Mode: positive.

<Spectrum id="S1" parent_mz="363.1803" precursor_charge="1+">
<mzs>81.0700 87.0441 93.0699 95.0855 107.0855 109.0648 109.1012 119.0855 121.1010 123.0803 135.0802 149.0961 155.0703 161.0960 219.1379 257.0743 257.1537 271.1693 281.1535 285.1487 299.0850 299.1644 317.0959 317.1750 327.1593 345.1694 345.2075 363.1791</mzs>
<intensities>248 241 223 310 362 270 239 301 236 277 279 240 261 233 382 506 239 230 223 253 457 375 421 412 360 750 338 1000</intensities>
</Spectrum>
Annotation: Composition C20H27O6+; not identified further. Estimated probability 1.00. RT = 7.3 min.
Assigned peaks: 81.0700 C6H9+; 87.0441 C4H7O2+; 93.0699 C7H9+; 95.0855 C7H11+; 107.0855 C8H11+; 109.0648 C7H9O+; 109.1012 C8H13+; 119.0855 C9H11+; 123.0803 C8H11O+; 135.0802 C9H11O+; 149.0961 C10H13O+; 155.0703 C8H11O3+; 161.0960 C11H13O+; 219.1379 C14H19O2+ loss of C6H8O4; 257.1537 C17H21O2+ loss of C3H6O4; 271.1693 C18H23O2+ loss of C2H4O4; 281.1535 C19H21O2+ loss of CH6O4; 285.1487 C18H21O3+ loss of C2H6O3; 299.1644 C19H23O3+ loss of CH2O2 + H2O; 317.1750 C19H25O4+ loss of CH2O2; 327.1593 C20H23O4+ loss of 2 H2O; 345.1694 C20H25O5+ loss of H2O; 363.1791 C20H27O6+ precursor

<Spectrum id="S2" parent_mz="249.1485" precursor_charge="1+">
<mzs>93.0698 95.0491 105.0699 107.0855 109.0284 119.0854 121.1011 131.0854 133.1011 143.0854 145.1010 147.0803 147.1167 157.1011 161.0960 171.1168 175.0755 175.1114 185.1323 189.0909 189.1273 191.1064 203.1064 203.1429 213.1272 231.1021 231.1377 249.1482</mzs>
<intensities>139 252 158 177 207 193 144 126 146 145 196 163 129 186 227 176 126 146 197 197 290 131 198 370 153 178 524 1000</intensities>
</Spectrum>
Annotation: Composition C15H21O3+; not identified further. Class: Prenol lipids. Estimated probability 1.00. RT = 7.3 min.
Assigned peaks: 93.0698 C7H9+ loss of C8H12O3; 95.0491 C6H7O+ loss of C9H14O2; 105.0699 C8H9+ loss of C7H12O3; 107.0855 C8H11+ loss of C7H10O3; 109.0284 C6H5O2+ loss of C9H16O; 119.0854 C9H11+ loss of C6H10O3; 131.0854 C10H11+ loss of C5H10O3; 143.0854 C11H11+ loss of C4H10O3; 145.1010 C11H13+ loss of C4H8O3; 147.0803 C10H11O+ loss of C5H10O2; 147.1167 C11H15+ loss of C4H6O3; 157.1011 C12H13+ loss of C3H8O3; 161.0960 C11H13O+ loss of C4H8O2; 171.1168 C13H15+ loss of C2H6O3; 175.0755 C11H11O2+ loss of C4H10O; 175.1114 C12H15O+ loss of C3H6O2; 185.1323 C14H17+ loss of CH2O2 + H2O; 189.0909 C12H13O2+ loss of C3H8O; 189.1273 C13H17O+ loss of C2H4O2; 191.1064 C12H15O2+ loss of C3H6O; 203.1064 C13H15O2+ loss of C2H6O; 203.1429 C14H19O+ loss of CH2O2; 213.1272 C15H17O+ loss of 2 H2O; 231.1377 C15H19O2+ loss of H2O; 249.1482 C15H21O3+ precursor

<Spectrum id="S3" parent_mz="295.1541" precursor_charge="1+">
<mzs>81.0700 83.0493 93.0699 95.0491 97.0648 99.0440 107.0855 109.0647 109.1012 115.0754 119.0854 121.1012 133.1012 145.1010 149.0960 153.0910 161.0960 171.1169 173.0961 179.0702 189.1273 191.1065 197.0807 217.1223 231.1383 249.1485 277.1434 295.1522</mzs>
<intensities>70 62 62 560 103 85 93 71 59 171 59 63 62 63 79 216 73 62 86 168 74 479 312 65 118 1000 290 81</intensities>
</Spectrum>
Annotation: Likely formula C16H22O5 ([M+H]+, ion C16H23O5+). Estimated probability 0.77. RT = 7.3 min.
Candidates for C16H22O5 [M+H]+, with the chance of each: CC1CCC2C3(CC3)C(=O)OC3OC4(C)CCC1C32OO4, p=0.10; C=C1C(=O)OC2OC3(C)CCC4C(C)CCC1(C)C24OO3, p=0.04; CC1=C(C=O)OC2OC3(C)CCC4C(C)CCC1C24OO3, p=0.04; not listed, p=0.82
Assigned peaks: 81.0700 C6H9+; 83.0493 C5H7O+; 93.0699 C7H9+; 95.0491 C6H7O+; 97.0648 C6H9O+ loss of C10H14O4; 99.0440 C5H7O2+ loss of C11H16O3; 107.0855 C8H11+ loss of C8H12O5; 109.0647 C7H9O+ loss of C9H14O4; 109.1012 C8H13+ loss of C8H10O5; 115.0754 C6H11O2+ loss of C10H12O3; 119.0854 C9H11+ loss of C7H12O5; 145.1010 C11H13+ loss of C5H10O5; 149.0960 C10H13O+ loss of C6H10O4; 153.0910 C9H13O2+ loss of C7H10O3; 161.0960 C11H13O+ loss of C5H10O4; 171.1169 C13H15+ loss of C3H8O5; 173.0961 C12H13O+ loss of C4H10O4; 179.0702 C10H11O3+ loss of C6H12O2; 189.1273 C13H17O+ loss of C3H6O4; 191.1065 C12H15O2+ loss of C4H8O3; 197.0807 C10H13O4+ loss of C6H10O; 217.1223 C14H17O2+ loss of C2H6O3; 231.1383 C15H19O2+ loss of CH2O2 + H2O; 249.1485 C15H21O3+ loss of CH2O2; 277.1434 C16H21O4+ loss of H2O; 295.1522 C16H23O5+ precursor

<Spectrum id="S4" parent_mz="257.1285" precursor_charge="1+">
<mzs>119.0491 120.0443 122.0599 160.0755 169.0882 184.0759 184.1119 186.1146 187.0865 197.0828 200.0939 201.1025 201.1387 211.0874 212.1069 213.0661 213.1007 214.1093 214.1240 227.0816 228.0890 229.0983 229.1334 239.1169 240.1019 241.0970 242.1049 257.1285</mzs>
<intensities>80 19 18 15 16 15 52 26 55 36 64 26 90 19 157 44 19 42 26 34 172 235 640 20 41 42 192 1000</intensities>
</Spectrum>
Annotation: Composition C15H17N2O2+; not identified further. Possibly formed in the source. Estimated probability 1.00. RT = 7.3 min.
Assigned peaks: 119.0491 C8H7O+ loss of C7H10N2O; 184.1119 C13H14N+ loss of C2H3NO2; 187.0865 C11H11N2O+ loss of C4H6O; 200.0939 C12H12N2O+•; 201.1025 C12H13N2O+ loss of C3H4O; 201.1387 C13H17N2+ loss of C2O2; 212.1069 C14H14NO+ loss of CH3NO; 213.0661 C12H9N2O2+ loss of C3H8; 227.0816 C13H11N2O2+ loss of C2H6; 228.0890 C13H12N2O2+•; 229.1334 C14H17N2O+ loss of CO; 240.1019 C15H14NO2+ loss of NH3; 241.0970 C14H13N2O2+ loss of CH4; 242.1049 C14H14N2O2+•; 257.1285 C15H17N2O2+ precursor

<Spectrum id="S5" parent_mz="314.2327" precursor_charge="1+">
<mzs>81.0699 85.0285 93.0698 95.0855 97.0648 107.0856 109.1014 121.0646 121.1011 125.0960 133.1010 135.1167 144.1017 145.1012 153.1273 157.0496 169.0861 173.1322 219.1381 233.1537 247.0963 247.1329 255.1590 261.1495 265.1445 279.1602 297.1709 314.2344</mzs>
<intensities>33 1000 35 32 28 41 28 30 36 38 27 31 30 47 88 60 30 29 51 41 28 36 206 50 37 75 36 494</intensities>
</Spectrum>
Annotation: Fragments are those of a acylcarnitine. Mass fits CAR 10:1, C17H31NO4, as [M+H]+. RT = 7.3 min.
Assigned peaks: 85.0285 C4H5O2+; 107.0856 C8H11+; 145.1012 C11H13+ loss of C6H19NO4; 153.1273 C10H17O+ loss of C7H15NO3; 157.0496 C7H9O4+ loss of C10H23N; 219.1381 C14H19O2+ loss of C3H13NO2; 233.1537 C15H21O2+ loss of C2H11NO2; 255.1590 C14H23O4+ loss of C3H9N; 314.2344 C17H32NO4+ precursor

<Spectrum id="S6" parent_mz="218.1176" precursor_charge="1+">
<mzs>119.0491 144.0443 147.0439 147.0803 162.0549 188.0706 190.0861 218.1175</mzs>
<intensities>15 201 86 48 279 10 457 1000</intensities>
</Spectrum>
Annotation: Likely formula C13H15NO2 ([M+H]+, ion C13H16NO2+). Estimated probability 0.89. RT = 7.3 min.
Candidates for C13H15NO2 [M+H]+, with the chance of each: 2,4-diethoxyquinoline, CCOc1cc(OCC)c2ccccc2n1, p=0.22; not listed, p=0.78
Assigned peaks: 144.0443 C9H6NO+ loss of C4H10O; 147.0439 C9H7O2+ loss of C4H9N; 147.0803 C10H11O+ loss of C3H5NO; 162.0549 C9H8NO2+ loss of C4H8; 190.0861 C11H12NO2+ loss of C2H4; 218.1175 C13H16NO2+ precursor

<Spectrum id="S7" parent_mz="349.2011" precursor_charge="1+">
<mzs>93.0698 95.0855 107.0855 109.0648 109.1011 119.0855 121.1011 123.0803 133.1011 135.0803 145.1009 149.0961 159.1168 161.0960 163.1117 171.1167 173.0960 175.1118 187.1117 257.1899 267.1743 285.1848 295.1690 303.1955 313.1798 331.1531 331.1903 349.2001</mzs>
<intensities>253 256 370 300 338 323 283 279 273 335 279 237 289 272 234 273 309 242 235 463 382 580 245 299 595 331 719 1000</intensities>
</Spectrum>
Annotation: Likely formula C20H28O5 ([M+H]+, ion C20H29O5+). Estimated probability 0.88. RT = 7.4 min.
Assigned peaks: 93.0698 C7H9+; 95.0855 C7H11+; 107.0855 C8H11+; 109.0648 C7H9O+; 109.1011 C8H13+; 119.0855 C9H11+; 123.0803 C8H11O+; 135.0803 C9H11O+; 145.1009 C11H13+; 149.0961 C10H13O+; 159.1168 C12H15+ loss of C8H14O5; 161.0960 C11H13O+ loss of C9H16O4; 163.1117 C11H15O+ loss of C9H14O4; 171.1167 C13H15+ loss of C7H14O5; 173.0960 C12H13O+ loss of C8H16O4; 175.1118 C12H15O+ loss of C8H14O4; 187.1117 C13H15O+ loss of C7H14O4; 257.1899 C18H25O+ loss of C2H4O4; 267.1743 C19H23O+ loss of CH6O4; 285.1848 C19H25O2+ loss of CH2O2 + H2O; 295.1690 C20H23O2+ loss of 3 H2O; 303.1955 C19H27O3+ loss of CH2O2; 313.1798 C20H25O3+ loss of 2 H2O; 331.1903 C20H27O4+ loss of H2O; 349.2001 C20H29O5+ precursor

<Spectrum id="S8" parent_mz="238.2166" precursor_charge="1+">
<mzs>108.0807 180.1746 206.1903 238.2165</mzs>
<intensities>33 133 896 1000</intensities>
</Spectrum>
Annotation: Composition C15H28NO+; not identified further. Estimated probability 1.00. RT = 7.4 min.
Assigned peaks: 180.1746 C12H22N+ loss of C3H6O; 206.1903 C14H24N+ loss of CH4O; 238.2165 C15H28NO+ precursor

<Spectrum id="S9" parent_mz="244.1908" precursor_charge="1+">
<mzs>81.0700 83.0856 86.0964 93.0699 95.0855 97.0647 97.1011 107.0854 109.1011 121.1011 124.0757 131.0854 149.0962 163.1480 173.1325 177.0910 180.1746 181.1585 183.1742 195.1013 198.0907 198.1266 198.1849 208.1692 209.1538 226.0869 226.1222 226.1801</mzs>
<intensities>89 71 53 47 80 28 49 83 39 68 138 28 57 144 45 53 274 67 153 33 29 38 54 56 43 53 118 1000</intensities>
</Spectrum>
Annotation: Likely formula C13H25NO3 ([M+H]+, ion C13H26NO3+). Class: Fatty Acyls. Estimated probability 0.94. RT = 7.4 min.
Candidates for C13H25NO3 [M+H]+, with the chance of each: 13-amino-13-oxotridecanoic acid, NC(=O)CCCCCCCCCCCC(=O)O (in silico), p=0.21; not listed, p=0.79
Assigned peaks: 81.0700 C6H9+ loss of C7H17NO3; 83.0856 C6H11+ loss of C7H15NO3; 86.0964 C5H12N+ loss of C8H14O3; 93.0699 C7H9+ loss of C6H17NO3; 95.0855 C7H11+ loss of C6H15NO3; 97.1011 C7H13+ loss of C6H13NO3; 107.0854 C8H11+ loss of C5H15NO3; 124.0757 C7H10NO+ loss of C6H16O2; 149.0962 C10H13O+ loss of C3H13NO2; 163.1480 C12H19+ loss of CH7NO3; 173.1325 C13H17+ loss of H9NO3; 180.1746 C12H22N+ loss of CH2O2 + H2O; 181.1585 C12H21O+ loss of CH5NO2; 183.1742 C12H23O+ loss of CH3NO2; 198.1849 C12H24NO+ loss of CH2O2; 208.1692 C13H22NO+ loss of 2 H2O; 209.1538 C13H21O2+ loss of H2O + NH3; 226.1801 C13H24NO2+ loss of H2O

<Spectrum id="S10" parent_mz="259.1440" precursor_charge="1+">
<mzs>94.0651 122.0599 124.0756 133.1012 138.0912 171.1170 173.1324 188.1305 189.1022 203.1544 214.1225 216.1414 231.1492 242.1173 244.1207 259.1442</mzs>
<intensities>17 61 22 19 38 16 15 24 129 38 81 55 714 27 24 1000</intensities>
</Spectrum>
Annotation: Likely formula C15H18N2O2 ([M+H]+, ion C15H19N2O2+). Estimated probability 0.87. RT = 7.5 min.
Assigned peaks: 122.0599 C7H8NO+ loss of C8H11NO; 138.0912 C8H12NO+ loss of C7H7NO; 189.1022 C11H13N2O+ loss of C4H6O; 203.1544 C13H19N2+ loss of C2O2; 214.1225 C14H16NO+ loss of CH3NO; 231.1492 C14H19N2O+ loss of CO; 259.1442 C15H19N2O2+ precursor

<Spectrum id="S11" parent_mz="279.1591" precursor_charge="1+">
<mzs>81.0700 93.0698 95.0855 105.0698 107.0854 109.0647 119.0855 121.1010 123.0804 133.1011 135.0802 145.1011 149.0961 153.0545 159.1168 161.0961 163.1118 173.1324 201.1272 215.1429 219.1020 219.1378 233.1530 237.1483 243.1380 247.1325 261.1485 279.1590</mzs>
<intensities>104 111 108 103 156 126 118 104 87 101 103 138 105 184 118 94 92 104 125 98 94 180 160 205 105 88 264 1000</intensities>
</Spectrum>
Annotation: Composition C16H23O4+; not identified further. Estimated probability 1.00. RT = 7.5 min.
Assigned peaks: 81.0700 C6H9+ loss of C10H14O4; 93.0698 C7H9+ loss of C9H14O4; 95.0855 C7H11+ loss of C9H12O4; 105.0698 C8H9+ loss of C8H14O4; 107.0854 C8H11+ loss of C8H12O4; 109.0647 C7H9O+ loss of C9H14O3; 119.0855 C9H11+ loss of C7H12O4; 123.0804 C8H11O+ loss of C8H12O3; 135.0802 C9H11O+ loss of C7H12O3; 145.1011 C11H13+ loss of C5H10O4; 149.0961 C10H13O+ loss of C6H10O3; 153.0545 C8H9O3+ loss of C8H14O; 159.1168 C12H15+ loss of C4H8O4; 161.0961 C11H13O+ loss of C5H10O3; 163.1118 C11H15O+ loss of C5H8O3; 173.1324 C13H17+ loss of C3H6O4; 201.1272 C14H17O+ loss of C2H6O3; 215.1429 C15H19O+ loss of CH2O2 + H2O; 219.1020 C13H15O3+ loss of C3H8O; 219.1378 C14H19O2+ loss of C2H4O2; 233.1530 C15H21O2+ loss of CH2O2; 237.1483 C14H21O3+ loss of C2H2O; 243.1380 C16H19O2+ loss of 2 H2O; 247.1325 C15H19O3+ loss of CH4O; 261.1485 C16H21O3+ loss of H2O; 279.1590 C16H23O4+ precursor

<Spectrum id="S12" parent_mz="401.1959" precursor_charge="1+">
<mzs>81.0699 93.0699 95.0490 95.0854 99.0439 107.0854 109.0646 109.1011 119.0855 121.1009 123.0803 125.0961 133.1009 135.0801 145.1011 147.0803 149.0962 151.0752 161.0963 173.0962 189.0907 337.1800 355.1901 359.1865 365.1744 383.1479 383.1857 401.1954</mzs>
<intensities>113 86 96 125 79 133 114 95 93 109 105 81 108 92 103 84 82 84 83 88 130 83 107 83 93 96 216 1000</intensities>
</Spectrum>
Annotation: Composition C23H29O6+; not identified further. Estimated probability 0.99. RT = 7.5 min.
Assigned peaks: 81.0699 C6H9+; 93.0699 C7H9+; 95.0490 C6H7O+; 95.0854 C7H11+; 99.0439 C5H7O2+; 107.0854 C8H11+; 109.0646 C7H9O+; 109.1011 C8H13+; 119.0855 C9H11+; 123.0803 C8H11O+; 125.0961 C8H13O+; 135.0801 C9H11O+; 145.1011 C11H13+; 147.0803 C10H11O+; 149.0962 C10H13O+; 151.0752 C9H11O2+; 161.0963 C11H13O+; 173.0962 C12H13O+; 189.0907 C12H13O2+; 337.1800 C22H25O3+ loss of CH2O2 + H2O; 355.1901 C22H27O4+ loss of CH2O2; 365.1744 C23H25O4+ loss of 2 H2O; 383.1857 C23H27O5+ loss of H2O; 401.1954 C23H29O6+ precursor

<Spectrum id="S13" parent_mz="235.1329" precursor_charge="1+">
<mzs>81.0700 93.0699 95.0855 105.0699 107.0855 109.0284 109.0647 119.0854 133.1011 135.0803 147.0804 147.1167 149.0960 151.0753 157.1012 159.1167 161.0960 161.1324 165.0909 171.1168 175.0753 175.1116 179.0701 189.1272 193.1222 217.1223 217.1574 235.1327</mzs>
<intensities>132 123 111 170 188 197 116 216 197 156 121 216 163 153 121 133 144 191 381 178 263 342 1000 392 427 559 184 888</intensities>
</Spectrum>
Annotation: Composition C14H19O3+; not identified further. Estimated probability 1.00. RT = 7.5 min.
Assigned peaks: 81.0700 C6H9+ loss of C8H10O3; 93.0699 C7H9+ loss of C7H10O3; 95.0855 C7H11+ loss of C7H8O3; 105.0699 C8H9+ loss of C6H10O3; 107.0855 C8H11+ loss of C6H8O3; 109.0284 C6H5O2+ loss of C8H14O; 109.0647 C7H9O+ loss of C7H10O2; 119.0854 C9H11+ loss of C5H8O3; 135.0803 C9H11O+ loss of C5H8O2; 147.0804 C10H11O+ loss of C4H8O2; 147.1167 C11H15+ loss of C3H4O3; 149.0960 C10H13O+ loss of C4H6O2; 151.0753 C9H11O2+ loss of C5H8O; 157.1012 C12H13+ loss of C2H6O3; 159.1167 C12H15+ loss of C2H4O3; 161.0960 C11H13O+ loss of C3H6O2; 161.1324 C12H17+ loss of C2H2O3; 165.0909 C10H13O2+ loss of C4H6O; 171.1168 C13H15+ loss of CH2O2 + H2O; 175.0753 C11H11O2+ loss of C3H8O; 175.1116 C12H15O+ loss of C2H4O2; 179.0701 C10H11O3+ loss of C4H8; 189.1272 C13H17O+ loss of CH2O2; 193.1222 C12H17O2+ loss of C2H2O; 217.1223 C14H17O2+ loss of H2O; 235.1327 C14H19O3+ precursor

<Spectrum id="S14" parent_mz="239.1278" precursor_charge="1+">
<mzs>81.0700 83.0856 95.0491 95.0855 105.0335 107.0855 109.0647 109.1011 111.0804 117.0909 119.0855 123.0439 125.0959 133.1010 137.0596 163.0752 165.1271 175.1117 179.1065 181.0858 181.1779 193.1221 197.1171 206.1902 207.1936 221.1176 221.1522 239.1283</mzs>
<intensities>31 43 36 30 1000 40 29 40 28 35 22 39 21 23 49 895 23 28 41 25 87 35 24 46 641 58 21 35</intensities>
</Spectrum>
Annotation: Likely formula C13H18O4 ([M+H]+, ion C13H19O4+). Estimated probability 0.98. RT = 7.5 min.
Candidates for C13H18O4 [M+H]+, with the chance of each: 1-(2-hydroxypropoxy)propan-2-yl benzoate, CC(O)COCC(C)OC(=O)c1ccccc1, p=0.06; 2-(2-hydroxypropoxy)propyl benzoate, CC(O)COC(C)COC(=O)c1ccccc1, p=0.03; 3-(3-hydroxypropoxy)propyl benzoate, O=C(OCCCOCCCO)c1ccccc1, p=0.03; not listed, p=0.88
Assigned peaks: 83.0856 C6H11+ loss of C7H8O4; 105.0335 C7H5O+ loss of C6H14O3; 107.0855 C8H11+ loss of C5H8O4; 109.1011 C8H13+ loss of C5H6O4; 137.0596 C8H9O2+ loss of C5H10O2; 163.0752 C10H11O2+ loss of C3H8O2; 179.1065 C11H15O2+ loss of C2H4O2; 221.1176 C13H17O3+ loss of H2O; 239.1283 C13H19O4+ precursor

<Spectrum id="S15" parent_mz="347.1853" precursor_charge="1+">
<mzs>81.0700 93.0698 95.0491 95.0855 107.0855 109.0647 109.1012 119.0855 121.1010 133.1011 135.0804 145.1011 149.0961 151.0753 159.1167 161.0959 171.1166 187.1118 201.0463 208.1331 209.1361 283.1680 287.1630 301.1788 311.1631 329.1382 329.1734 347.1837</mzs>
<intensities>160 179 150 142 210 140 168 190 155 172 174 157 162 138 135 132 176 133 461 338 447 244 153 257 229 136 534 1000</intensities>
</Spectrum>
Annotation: Composition C20H27O5+; not identified further. Estimated probability 1.00. RT = 7.6 min.
Assigned peaks: 81.0700 C6H9+; 93.0698 C7H9+; 95.0491 C6H7O+; 95.0855 C7H11+; 107.0855 C8H11+; 109.0647 C7H9O+; 109.1012 C8H13+; 119.0855 C9H11+; 135.0804 C9H11O+; 145.1011 C11H13+; 149.0961 C10H13O+ loss of C10H14O4; 151.0753 C9H11O2+ loss of C11H16O3; 159.1167 C12H15+ loss of C8H12O5; 161.0959 C11H13O+ loss of C9H14O4; 171.1166 C13H15+ loss of C7H12O5; 187.1118 C13H15O+ loss of C7H12O4; 287.1630 C18H23O3+ loss of C2H4O2; 301.1788 C19H25O3+ loss of CH2O2; 311.1631 C20H23O3+ loss of 2 H2O; 329.1734 C20H25O4+ loss of H2O; 347.1837 C20H27O5+ precursor

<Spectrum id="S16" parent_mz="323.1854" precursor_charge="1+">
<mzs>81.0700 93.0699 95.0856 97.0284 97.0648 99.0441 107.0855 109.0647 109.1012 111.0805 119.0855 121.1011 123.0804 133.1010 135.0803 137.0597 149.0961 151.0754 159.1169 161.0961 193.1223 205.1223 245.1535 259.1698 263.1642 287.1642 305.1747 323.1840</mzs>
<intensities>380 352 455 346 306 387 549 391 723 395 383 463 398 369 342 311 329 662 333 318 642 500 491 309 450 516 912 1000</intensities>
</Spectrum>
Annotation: Composition C18H27O5+; not identified further. Estimated probability 1.00. RT = 7.6 min.
Assigned peaks: 81.0700 C6H9+; 93.0699 C7H9+; 95.0856 C7H11+; 97.0284 C5H5O2+; 97.0648 C6H9O+; 99.0441 C5H7O2+; 107.0855 C8H11+; 109.0647 C7H9O+; 109.1012 C8H13+; 111.0805 C7H11O+; 119.0855 C9H11+; 123.0804 C8H11O+; 135.0803 C9H11O+ loss of C9H16O4; 137.0597 C8H9O2+ loss of C10H18O3; 149.0961 C10H13O+ loss of C8H14O4; 151.0754 C9H11O2+ loss of C9H16O3; 159.1169 C12H15+ loss of C6H12O5; 161.0961 C11H13O+ loss of C7H14O4; 193.1223 C12H17O2+ loss of C6H10O3; 205.1223 C13H17O2+ loss of C5H10O3; 245.1535 C16H21O2+ loss of C2H6O3; 259.1698 C17H23O2+ loss of CH2O2 + H2O; 263.1642 C16H23O3+ loss of C2H4O2; 287.1642 C18H23O3+ loss of 2 H2O; 305.1747 C18H25O4+ loss of H2O; 323.1840 C18H27O5+ precursor

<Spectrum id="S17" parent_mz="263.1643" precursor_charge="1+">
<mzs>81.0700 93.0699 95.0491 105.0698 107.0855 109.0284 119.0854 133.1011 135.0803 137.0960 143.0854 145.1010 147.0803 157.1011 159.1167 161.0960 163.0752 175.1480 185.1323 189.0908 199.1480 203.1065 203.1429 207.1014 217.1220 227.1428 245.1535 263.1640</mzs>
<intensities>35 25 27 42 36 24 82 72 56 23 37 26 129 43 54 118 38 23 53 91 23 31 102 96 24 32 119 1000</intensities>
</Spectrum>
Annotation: Composition C16H23O3+; not identified further. Estimated probability 1.00. RT = 7.6 min.
Assigned peaks: 81.0700 C6H9+ loss of C10H14O3; 93.0699 C7H9+ loss of C9H14O3; 95.0491 C6H7O+ loss of C10H16O2; 105.0698 C8H9+ loss of C8H14O3; 107.0855 C8H11+ loss of C8H12O3; 109.0284 C6H5O2+ loss of C10H18O; 119.0854 C9H11+ loss of C7H12O3; 135.0803 C9H11O+ loss of C7H12O2; 137.0960 C9H13O+ loss of C7H10O2; 143.0854 C11H11+ loss of C5H12O3; 145.1010 C11H13+ loss of C5H10O3; 147.0803 C10H11O+ loss of C6H12O2; 157.1011 C12H13+ loss of C4H10O3; 159.1167 C12H15+ loss of C4H8O3; 161.0960 C11H13O+ loss of C5H10O2; 163.0752 C10H11O2+ loss of C6H12O; 175.1480 C13H19+ loss of C3H4O3; 185.1323 C14H17+ loss of C2H6O3; 189.0908 C12H13O2+ loss of C4H10O; 199.1480 C15H19+ loss of CH2O2 + H2O; 203.1065 C13H15O2+ loss of C3H8O; 203.1429 C14H19O+ loss of C2H4O2; 207.1014 C12H15O3+ loss of C4H8; 217.1220 C14H17O2+ loss of C2H6O; 227.1428 C16H19O+ loss of 2 H2O; 245.1535 C16H21O2+ loss of H2O; 263.1640 C16H23O3+ precursor

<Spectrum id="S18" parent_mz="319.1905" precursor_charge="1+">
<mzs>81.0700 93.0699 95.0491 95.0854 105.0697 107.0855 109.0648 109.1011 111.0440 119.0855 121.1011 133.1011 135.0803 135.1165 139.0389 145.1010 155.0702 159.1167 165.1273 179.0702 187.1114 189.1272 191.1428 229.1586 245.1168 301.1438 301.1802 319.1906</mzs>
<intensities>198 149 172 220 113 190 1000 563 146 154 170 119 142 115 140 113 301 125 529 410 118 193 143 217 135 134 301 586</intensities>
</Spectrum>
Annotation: Composition C19H27O4+; not identified further. Estimated probability 0.99. RT = 7.6 min.
Assigned peaks: 81.0700 C6H9+; 93.0699 C7H9+; 95.0491 C6H7O+; 95.0854 C7H11+; 105.0697 C8H9+; 107.0855 C8H11+; 109.0648 C7H9O+; 109.1011 C8H13+; 111.0440 C6H7O2+; 119.0855 C9H11+; 135.0803 C9H11O+ loss of C10H16O3; 135.1165 C10H15+ loss of C9H12O4; 139.0389 C7H7O3+ loss of C12H20O; 145.1010 C11H13+ loss of C8H14O4; 155.0702 C8H11O3+ loss of C11H16O; 159.1167 C12H15+ loss of C7H12O4; 165.1273 C11H17O+ loss of C8H10O3; 179.0702 C10H11O3+ loss of C9H16O; 187.1114 C13H15O+ loss of C6H12O3; 189.1272 C13H17O+ loss of C6H10O3; 191.1428 C13H19O+ loss of C6H8O3; 229.1586 C16H21O+ loss of C3H6O3; 245.1168 C15H17O3+ loss of C4H10O; 301.1802 C19H25O3+ loss of H2O; 319.1906 C19H27O4+ precursor

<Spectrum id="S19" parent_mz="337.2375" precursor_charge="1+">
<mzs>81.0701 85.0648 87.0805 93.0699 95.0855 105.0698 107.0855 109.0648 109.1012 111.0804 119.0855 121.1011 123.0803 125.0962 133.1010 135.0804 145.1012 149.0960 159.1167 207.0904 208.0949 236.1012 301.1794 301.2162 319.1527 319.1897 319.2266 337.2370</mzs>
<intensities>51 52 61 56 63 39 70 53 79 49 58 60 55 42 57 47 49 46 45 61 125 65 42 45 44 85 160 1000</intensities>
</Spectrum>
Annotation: Composition C20H33O4+; not identified further. Estimated probability 1.00. RT = 7.6 min.
Assigned peaks: 81.0701 C6H9+; 85.0648 C5H9O+; 87.0805 C5H11O+; 93.0699 C7H9+; 95.0855 C7H11+; 105.0698 C8H9+; 107.0855 C8H11+; 109.0648 C7H9O+; 109.1012 C8H13+; 111.0804 C7H11O+; 119.0855 C9H11+; 123.0803 C8H11O+; 125.0962 C8H13O+; 135.0804 C9H11O+; 145.1012 C11H13+ loss of C9H20O4; 149.0960 C10H13O+ loss of C10H20O3; 159.1167 C12H15+ loss of C8H18O4; 301.2162 C20H29O2+ loss of 2 H2O; 319.2266 C20H31O3+ loss of H2O; 337.2370 C20H33O4+ precursor

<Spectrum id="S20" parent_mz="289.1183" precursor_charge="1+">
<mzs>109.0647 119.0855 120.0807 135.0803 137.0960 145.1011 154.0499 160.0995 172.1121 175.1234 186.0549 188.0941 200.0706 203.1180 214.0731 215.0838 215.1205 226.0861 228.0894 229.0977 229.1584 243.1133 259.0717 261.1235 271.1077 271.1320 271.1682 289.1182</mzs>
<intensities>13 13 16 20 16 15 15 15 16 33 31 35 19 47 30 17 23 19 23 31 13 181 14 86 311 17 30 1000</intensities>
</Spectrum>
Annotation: Likely formula C15H16N2O4 ([M+H]+, ion C15H17N2O4+). Estimated probability 0.98. RT = 7.6 min.
Assigned peaks: 109.0647 C7H9O+ loss of C8H8N2O3; 119.0855 C9H11+ loss of C6H6N2O4; 120.0807 C8H10N+ loss of C7H7NO4; 135.0803 C9H11O+ loss of C6H6N2O3; 137.0960 C9H13O+ loss of C6H4N2O3; 145.1011 C11H13+ loss of C4H4N2O4; 154.0499 C7H8NO3+ loss of C8H9NO; 172.1121 C12H14N+ loss of C3H3NO4; 175.1234 C11H15N2+ loss of C4H2O4; 186.0549 C11H8NO2+ loss of C4H9NO2; 188.0941 C11H12N2O+•; 200.0706 C12H10NO2+ loss of C3H7NO2; 203.1180 C12H15N2O+ loss of C3H2O3; 226.0861 C14H12NO2+ loss of CH5NO2; 229.0977 C13H13N2O2+ loss of C2H4O2; 243.1133 C14H15N2O2+ loss of CH2O2; 259.0717 C13H11N2O4+ loss of C2H6; 261.1235 C14H17N2O3+ loss of CO; 271.1077 C15H15N2O3+ loss of H2O; 289.1182 C15H17N2O4+ precursor

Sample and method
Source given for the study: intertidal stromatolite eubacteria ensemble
MS platform: Q Exactive
Study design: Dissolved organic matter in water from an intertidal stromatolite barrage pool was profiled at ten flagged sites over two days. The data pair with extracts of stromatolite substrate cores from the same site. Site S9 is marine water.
Extract: methanol (100%)
Material: pool water (dissolved organic matter)
Setting: stromatolite barrage pool
Method: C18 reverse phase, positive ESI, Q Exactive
Site: S8
Data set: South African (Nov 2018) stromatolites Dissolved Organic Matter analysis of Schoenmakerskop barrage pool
